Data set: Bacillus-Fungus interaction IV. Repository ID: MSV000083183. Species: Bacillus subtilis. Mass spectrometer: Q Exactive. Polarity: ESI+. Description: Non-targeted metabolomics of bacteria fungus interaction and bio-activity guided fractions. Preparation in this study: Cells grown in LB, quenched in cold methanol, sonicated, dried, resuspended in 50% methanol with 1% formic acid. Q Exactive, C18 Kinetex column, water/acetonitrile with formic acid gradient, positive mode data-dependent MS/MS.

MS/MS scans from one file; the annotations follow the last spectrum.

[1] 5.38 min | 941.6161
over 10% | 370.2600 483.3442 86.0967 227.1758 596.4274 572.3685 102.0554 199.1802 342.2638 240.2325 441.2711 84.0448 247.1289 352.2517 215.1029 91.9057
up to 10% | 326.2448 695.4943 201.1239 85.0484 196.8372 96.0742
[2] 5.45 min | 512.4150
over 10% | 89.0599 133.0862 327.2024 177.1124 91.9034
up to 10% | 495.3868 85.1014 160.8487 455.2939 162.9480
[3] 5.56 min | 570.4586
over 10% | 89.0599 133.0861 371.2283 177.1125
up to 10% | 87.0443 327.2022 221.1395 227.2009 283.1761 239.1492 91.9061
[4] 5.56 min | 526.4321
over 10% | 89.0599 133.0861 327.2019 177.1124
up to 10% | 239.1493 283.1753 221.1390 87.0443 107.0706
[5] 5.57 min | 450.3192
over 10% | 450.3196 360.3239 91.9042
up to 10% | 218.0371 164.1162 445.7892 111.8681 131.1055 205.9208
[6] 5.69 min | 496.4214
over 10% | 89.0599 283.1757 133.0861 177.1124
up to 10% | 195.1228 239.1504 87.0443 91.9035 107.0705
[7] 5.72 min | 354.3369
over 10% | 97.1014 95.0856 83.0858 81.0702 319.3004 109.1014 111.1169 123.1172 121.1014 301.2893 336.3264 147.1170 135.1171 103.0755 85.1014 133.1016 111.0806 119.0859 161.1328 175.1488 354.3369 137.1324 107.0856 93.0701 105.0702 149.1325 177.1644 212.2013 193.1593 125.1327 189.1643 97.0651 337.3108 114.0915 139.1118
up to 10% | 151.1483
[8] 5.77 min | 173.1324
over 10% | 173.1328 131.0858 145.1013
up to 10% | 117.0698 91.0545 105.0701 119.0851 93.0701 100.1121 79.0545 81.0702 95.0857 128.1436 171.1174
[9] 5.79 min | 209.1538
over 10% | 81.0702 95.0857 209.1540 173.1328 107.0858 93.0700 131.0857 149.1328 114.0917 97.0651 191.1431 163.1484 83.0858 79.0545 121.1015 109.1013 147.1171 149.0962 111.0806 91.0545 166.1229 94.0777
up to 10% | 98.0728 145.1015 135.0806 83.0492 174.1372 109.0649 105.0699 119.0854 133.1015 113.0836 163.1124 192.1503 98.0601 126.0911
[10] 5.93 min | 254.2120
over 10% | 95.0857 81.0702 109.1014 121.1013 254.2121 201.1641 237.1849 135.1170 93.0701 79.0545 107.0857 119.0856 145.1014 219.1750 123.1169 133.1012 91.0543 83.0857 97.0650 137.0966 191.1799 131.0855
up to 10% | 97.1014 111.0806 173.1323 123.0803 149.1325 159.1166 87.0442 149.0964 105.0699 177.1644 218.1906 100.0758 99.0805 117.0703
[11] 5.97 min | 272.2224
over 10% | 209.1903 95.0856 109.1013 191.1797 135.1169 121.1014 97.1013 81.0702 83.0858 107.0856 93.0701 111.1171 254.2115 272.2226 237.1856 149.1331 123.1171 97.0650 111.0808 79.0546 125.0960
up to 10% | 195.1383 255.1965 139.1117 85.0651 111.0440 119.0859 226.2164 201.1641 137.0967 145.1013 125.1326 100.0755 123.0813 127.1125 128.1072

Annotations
1 (941.6161): Likely formula C47H84N6O13 ([M+H]+, ion C47H85N6O13+). Confidence 0.91.
Peak assignments: m/z 596.4274 C32H58N3O7+ | m/z 352.2517 C23H32N2O+• | m/z 342.2638 C19H36NO4+ | m/z 326.2448 C17H32N3O3+ | m/z 247.1289 C10H19N2O5+ | m/z 240.2325 C15H30NO+ | m/z 227.1758 C12H23N2O2+ | m/z 215.1029 C9H15N2O4+ | m/z 201.1239 C9H17N2O3+ | m/z 199.1802 C11H23N2O+ | m/z 102.0554 C4H8NO2+ | m/z 86.0967 C5H12N+ | m/z 84.0448 C4H6NO+
2 (512.4150): Likely formula C26H54O8 ([M+NH4]+, ion C26H58NO8+). Likely class: Organooxygen compounds.
Candidates for C26H54O8 [M+NH4]+, with the chance of each: Dodecylheptaglycol, CCCCCCCCCCCCOCCOCCOCCOCCOCCOCCOCCO: 0.30 | CCCCCCCCCCC(C)OCCOCCOCCOCCOCCOCCOCCO (in silico): 0.05 | not listed: 0.65
Peak assignments: m/z 327.2024 C14H31O8+ (loss of C12H27N) | m/z 177.1124 C8H17O4+ | m/z 133.0862 C6H13O3+ | m/z 89.0599 C4H9O2+ | m/z 85.1014 C6H13+
3 (570.4586): Likely formula C29H60O9 ([M+NH4]+, ion C29H64NO9+). Likely class: Organooxygen compounds.
Candidates for C29H60O9 [M+NH4]+, with the chance of each: CCCCCCCCCCCC(C)OCCOCCOCCOCCOCCOCCOCCOCCO: 0.26 | CCCCCCCCCCCCCOCCOCCOCCOCCOCCOCCOCCOCCO: 0.14 | CCCCCCCCCCC(CC)OCCOCCOCCOCCOCCOCCOCCOCCO (in silico): 0.04 | CCCCCCC(CCCCCC)OCCOCCOCCOCCOCCOCCOCCOCCO (in silico): 0.03 | not listed: 0.53
Peak assignments: m/z 371.2283 C16H35O9+ (loss of C13H29N) | m/z 177.1125 C8H17O4+ | m/z 133.0861 C6H13O3+ | m/z 89.0599 C4H9O2+ | m/z 87.0443 C4H7O2+
4 (526.4321): Likely formula C27H56O8 ([M+NH4]+, ion C27H60NO8+). Likely class: Organooxygen compounds. Confidence 0.99.
Candidates for C27H56O8 [M+NH4]+, with the chance of each: CCCCCCCCCCCCCOCCOCCOCCOCCOCCOCCOCCO: 0.19 | CCCCCCCCCCCC(C)OCCOCCOCCOCCOCCOCCOCCO (in silico): 0.10 | not listed: 0.71
Peak assignments: m/z 327.2019 C14H31O8+ (loss of C13H29N) | m/z 239.1493 C10H23O6+
5 (450.3192): Ion formula C24H45NNaO5+; adduct and structure open. Another ion of the same compound would help confirm this.
Peak assignments: m/z 450.3196 C24H45NNaO5+ precursor | m/z 360.3239 C22H43NNaO+ (loss of C2H2O4)
6 (496.4214): Likely formula C26H54O7 ([M+NH4]+, ion C26H58NO7+). Likely class: Organooxygen compounds. Confidence 0.92.
Candidates for C26H54O7 [M+NH4]+, with the chance of each: 3,6,9,12,15,18-Hexaoxadotriacontan-1-ol, CCCCCCCCCCCCCCOCCOCCOCCOCCOCCOCCO: 0.30 | CCCCCCCCCCCCC(C)OCCOCCOCCOCCOCCOCCO (in silico): 0.07 | not listed: 0.63
Peak assignments: m/z 283.1757 C12H27O7+ | m/z 195.1228 C8H19O5+
7 (354.3369): Level 3: related to the [M+H]+ ion of a known compound, NCCCCCCCCCCCCCCCC(=O)C1CCCCC1, with +O (+15.9949 Da). (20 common, 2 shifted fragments) Likely C22H43NO2, observed as [M+H]+. Treat the relationship as a lead only.
Peak assignments: m/z 354.3369 C22H44NO2+ precursor | m/z 337.3108 C22H41O2+ (loss of NH3) | m/z 319.3004 C22H39O+ (loss of H2O + NH3) | m/z 149.1325 C11H17+ | m/z 139.1118 C9H15O+ | m/z 135.1171 C10H15+ | m/z 125.1327 C9H17+ | m/z 123.1172 C9H15+ | m/z 121.1014 C9H13+ | m/z 114.0915 C6H12NO+ | m/z 111.1169 C8H15+ | m/z 111.0806 C7H11O+ | m/z 109.1014 C8H13+ | m/z 107.0856 C8H11+ | m/z 97.1014 C7H13+ | m/z 97.0651 C6H9O+ | m/z 95.0856 C7H11+ | m/z 93.0701 C7H9+ | m/z 85.1014 C6H13+ | m/z 83.0858 C6H11+ | m/z 81.0702 C6H9+
8 (173.1324): Ion formula C13H17+; adduct and structure open.
Peak assignments: m/z 173.1328 C13H17+ precursor | m/z 145.1013 C11H13+ (loss of C2H4) | m/z 131.0858 C10H11+ (loss of C3H6) | m/z 119.0851 C9H11+ (loss of C4H6) | m/z 117.0698 C9H9+ (loss of C4H8) | m/z 105.0701 C8H9+ (loss of C5H8) | m/z 93.0701 C7H9+ (loss of C6H8) | m/z 91.0545 C7H7+ (loss of C6H10) | m/z 81.0702 C6H9+ (loss of C7H8) | m/z 79.0545 C6H7+ (loss of C7H10)
9 (209.1538): Ion formula C13H21O2+; adduct and structure open.
Peak assignments: m/z 209.1540 C13H21O2+ precursor | m/z 191.1431 C13H19O+ (loss of H2O) | m/z 173.1328 C13H17+ (loss of 2 H2O) | m/z 163.1484 C12H19+ (loss of CH2O2) | m/z 163.1124 C11H15O+ (loss of C2H6O) | m/z 149.1328 C11H17+ (loss of C2H4O2) | m/z 149.0962 C10H13O+ (loss of C3H8O) | m/z 147.1171 C11H15+ (loss of C2H6O2) | m/z 145.1015 C11H13+ (loss of C2H8O2) | m/z 135.0806 C9H11O+ (loss of C4H10O) | m/z 133.1015 C10H13+ (loss of C3H8O2) | m/z 131.0857 C10H11+ (loss of C3H10O2) | m/z 121.1015 C9H13+ (loss of C4H8O2) | m/z 119.0854 C9H11+ (loss of C4H10O2) | m/z 111.0806 C7H11O+ (loss of C6H10O) | m/z 109.1013 C8H13+ (loss of C5H8O2) | m/z 109.0649 C7H9O+ (loss of C6H12O) | m/z 107.0858 C8H11+ (loss of C5H10O2) | m/z 105.0699 C8H9+ (loss of C5H12O2) | m/z 97.0651 C6H9O+ (loss of C7H12O) | m/z 95.0857 C7H11+ (loss of C6H10O2) | m/z 93.0700 C7H9+ (loss of C6H12O2) | m/z 91.0545 C7H7+ (loss of C6H14O2) | m/z 83.0858 C6H11+ (loss of C7H10O2) | m/z 83.0492 C5H7O+ (loss of C8H14O) | m/z 81.0702 C6H9+ (loss of C7H12O2) | m/z 79.0545 C6H7+ (loss of C7H14O2)
10 (254.2120): Ion formula C15H28NO2+; adduct and structure open. Confidence 0.97.
Peak assignments: m/z 254.2121 C15H28NO2+ precursor | m/z 237.1849 C15H25O2+ (loss of NH3) | m/z 219.1750 C15H23O+ (loss of H2O + NH3) | m/z 201.1641 C15H21+ (loss of 2 H2O + NH3) | m/z 191.1799 C14H23+ (loss of CH5NO2) | m/z 173.1323 C13H17+ (loss of C2H11NO2) | m/z 159.1166 C12H15+ (loss of C3H13NO2) | m/z 149.1325 C11H17+ (loss of C4H11NO2) | m/z 137.0966 C9H13O+ (loss of C6H15NO) | m/z 135.1170 C10H15+ (loss of C5H13NO2) | m/z 133.1012 C10H13+ (loss of C5H15NO2) | m/z 131.0855 C10H11+ (loss of C5H17NO2) | m/z 123.1169 C9H15+ (loss of C6H13NO2) | m/z 123.0803 C8H11O+ (loss of C7H17NO) | m/z 121.1013 C9H13+ (loss of C6H15NO2) | m/z 119.0856 C9H11+ (loss of C6H17NO2) | m/z 111.0806 C7H11O+ (loss of C8H17NO) | m/z 109.1014 C8H13+ (loss of C7H15NO2) | m/z 107.0857 C8H11+ (loss of C7H17NO2) | m/z 105.0699 C8H9+ (loss of C7H19NO2) | m/z 97.1014 C7H13+ (loss of C8H15NO2) | m/z 97.0650 C6H9O+ (loss of C9H19NO) | m/z 95.0857 C7H11+ (loss of C8H17NO2) | m/z 93.0701 C7H9+ (loss of C8H19NO2) | m/z 91.0543 C7H7+ (loss of C8H21NO2) | m/z 87.0442 C4H7O2+ (loss of C11H21N) | m/z 83.0857 C6H11+ (loss of C9H17NO2) | m/z 81.0702 C6H9+ (loss of C9H19NO2) | m/z 79.0545 C6H7+ (loss of C9H21NO2)
11 (272.2224): Ion formula C15H30NO3+; adduct and structure open. Confidence 1.00.
Peak assignments: m/z 272.2226 C15H30NO3+ precursor | m/z 255.1965 C15H27O3+ (loss of NH3) | m/z 254.2115 C15H28NO2+ (loss of H2O) | m/z 237.1856 C15H25O2+ (loss of H2O + NH3) | m/z 226.2164 C14H28NO+ (loss of CH2O2) | m/z 209.1903 C14H25O+ (loss of CH5NO2) | m/z 201.1641 C15H21+ (loss of H9NO3) | m/z 195.1383 C12H19O2+ (loss of C3H11NO) | m/z 191.1797 C14H23+ (loss of CH7NO3) | m/z 149.1331 C11H17+ (loss of C4H13NO3) | m/z 145.1013 C11H13+ (loss of C4H17NO3) | m/z 139.1117 C9H15O+ (loss of C6H15NO2) | m/z 137.0967 C9H13O+ (loss of C6H17NO2) | m/z 135.1169 C10H15+ (loss of C5H15NO3) | m/z 128.1072 C7H14NO+ (loss of C8H16O2) | m/z 127.1125 C8H15O+ (loss of C7H15NO2) | m/z 125.1326 C9H17+ (loss of C6H13NO3) | m/z 125.0960 C8H13O+ (loss of C7H17NO2) | m/z 123.1171 C9H15+ (loss of C6H15NO3) | m/z 123.0813 C8H11O+ (loss of C7H19NO2) | m/z 121.1014 C9H13+ (loss of C6H17NO3) | m/z 119.0859 C9H11+ (loss of C6H19NO3) | m/z 111.1171 C8H15+ (loss of C7H15NO3) | m/z 111.0808 C7H11O+ (loss of C8H19NO2) | m/z 111.0440 C6H7O2+ (loss of C9H23NO) | m/z 109.1013 C8H13+ (loss of C7H17NO3) | m/z 107.0856 C8H11+ (loss of C7H19NO3) | m/z 100.0755 C5H10NO+ (loss of C10H20O2) | m/z 97.1013 C7H13+ (loss of C8H17NO3) | m/z 97.0650 C6H9O+ (loss of C9H21NO2) | m/z 95.0856 C7H11+ (loss of C8H19NO3) | m/z 93.0701 C7H9+ (loss of C8H21NO3) | m/z 85.0651 C5H9O+ (loss of C10H21NO2) | m/z 83.0858 C6H11+ (loss of C9H19NO3) | m/z 81.0702 C6H9+ (loss of C9H21NO3) | m/z 79.0546 C6H7+ (loss of C9H23NO3)
